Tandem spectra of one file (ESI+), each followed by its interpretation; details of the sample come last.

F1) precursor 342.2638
81.0701=10% C6H9+
95.0856=11% C7H11+
121.1012=9% C9H13+
140.1070=10% C8H14NO+
141.1274=22% C9H17O+
169.1588=17% C11H21O+
183.1380=100% C11H19O2+
251.2369=23% C17H31O+ (loss of C2H5NO3)
279.2317=31% C18H31O2+ (loss of CH5NO2)
324.2534=10% C19H34NO3+ (loss of H2O)
The ion is C19H36NO4+. Estimated probability 1.00. RT = 4.6 min

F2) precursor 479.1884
87.0442=10% C4H7O2+
143.0704=83% C7H11O3+
211.0965=9% C11H15O4+
229.1073=18% C11H17O5+
251.0891=4% C11H16NaO5+
337.1258=8% C15H22NaO7+
371.1702=8% C18H27O8+
479.1886=100% precursor
Ion C22H32NaO10+, likely [M+Na]+ of C22H32O10; structure open. Estimated probability 0.99. RT = 4.7 min.
Ranked candidates for C22H32O10 [M+Na]+: C=C(C)C(=O)OCC(O)COC(=O)C1CCCCC1C(=O)OCC(O)COC(=O)C(=C)C (8%); C=C(C)C(=O)OCC(O)COC(=O)C1CCC(C(=O)OCC(O)COC(=O)C(=C)C)CC1 (4%); C=C(C)C(=O)OCC(O)COC(=O)C(=C)CC(C)(C)C(=O)OCC(O)COC(=O)C(=C)C (3%); something else (85%)

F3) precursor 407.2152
88.0393=1% C3H6NO2+
113.0597=17% C6H9O2+
255.1703=2% C13H23N2O3+
277.1521=8% C13H22N2NaO3+
299.1963=1% C15H27N2O4+
319.1994=4% C16H28N2NaO3+ (loss of C3H4O3)
321.1785=22% C15H26N2NaO4+ (loss of C4H6O2)
363.1890=5% C17H28N2NaO5+ (loss of C2H4O)
363.2269=1% C18H32N2NaO4+ (loss of CO2)
407.2143=100% precursor
Ion C19H32N2NaO6+, likely [M+Na]+ of C19H32N2O6; structure open. Estimated probability 0.96. RT = 4.7 min.
Ranked candidates for C19H32N2O6 [M+Na]+: C=C(C)C(=O)OCCOC(=O)NC1CC(C)(C)CC(C)(CNC(=O)OC)C1 (19%); C=C(C)C(=O)OCCOC(=O)NCC1(C)CC(NC(=O)OC)CC(C)(C)C1 (in silico) (12%); something else (69%)

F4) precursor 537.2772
113.0596=12% C6H9O2+
197.0783=8% C8H14NaO4+
255.1702=1%
277.1519=5% C13H22N2NaO3+
449.2618=5% C22H38N2NaO6+ (loss of C3H4O3)
451.2414=44% C21H36N2NaO7+ (loss of C4H6O2)
493.2881=2% C24H42N2NaO7+ (loss of CO2)
537.2780=100% precursor
Ion C25H42N2NaO9+, likely [M+Na]+ of C25H42N2O9; structure open. Estimated probability 0.94. RT = 4.8 min

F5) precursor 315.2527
81.0700=38% C6H9+
93.0699=13% C7H9+
95.0855=26% C7H11+
121.1011=36% C9H13+
123.1168=23% C9H15+
139.1118=13% C9H15O+
141.1273=100% C9H17O+
159.1017=23% C8H15O3+
183.1379=20% C11H19O2+
279.2316=51% C18H31O2+ (loss of 2 H2O)
Ion C18H35O4+, likely [M+H]+ of C18H34O4; structure open. Estimated probability 0.96. RT = 4.9 min

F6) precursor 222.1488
137.0471=26% C7H7NO2+•
152.0706=74% C8H10NO2+ (loss of C5H10)
222.1490=100% precursor
The ion is C13H20NO2+. Estimated probability 1.00. RT = 4.9 min

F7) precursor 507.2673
113.0597=22% C6H9O2+
127.0754=5% C7H11O2+
251.1728=10% C12H24N2NaO2+
321.1784=14% C15H26N2NaO4+
337.2094=5% C16H30N2NaO4+
381.1997=10% C17H30N2NaO6+
407.2154=23% C19H32N2NaO6+
419.2521=2% C21H36N2NaO5+ (loss of C3H4O3)
421.2303=18% C20H34N2NaO6+ (loss of C4H6O2)
507.2676=100% precursor
Ion C24H40N2NaO8+, likely [M+Na]+ of C24H40N2O8; structure open. Estimated probability 0.91. RT = 4.9 min

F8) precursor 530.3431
113.0597=100% C6H9O2+
127.0754=66% C7H11O2+
133.0648=18% C9H9O+
135.0801=7% C9H11O+
143.0705=6% C7H11O3+
173.0953=6% C12H13O+
211.0967=15% C11H15O4+
255.1704=15% C13H23N2O3+
495.2363=8%
513.3189=6% C26H45N2O8+ (loss of NH3)
Ion C26H48N3O8+, likely [M+NH4]+ of C26H44N2O8; structure open. Estimated probability 0.93. RT = 4.9 min

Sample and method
Sample origin: Homo sapiens
Acquired on: Q Exactive
Sample: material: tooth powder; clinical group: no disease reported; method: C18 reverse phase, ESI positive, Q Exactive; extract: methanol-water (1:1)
Dataset: phase2 1000 teeth
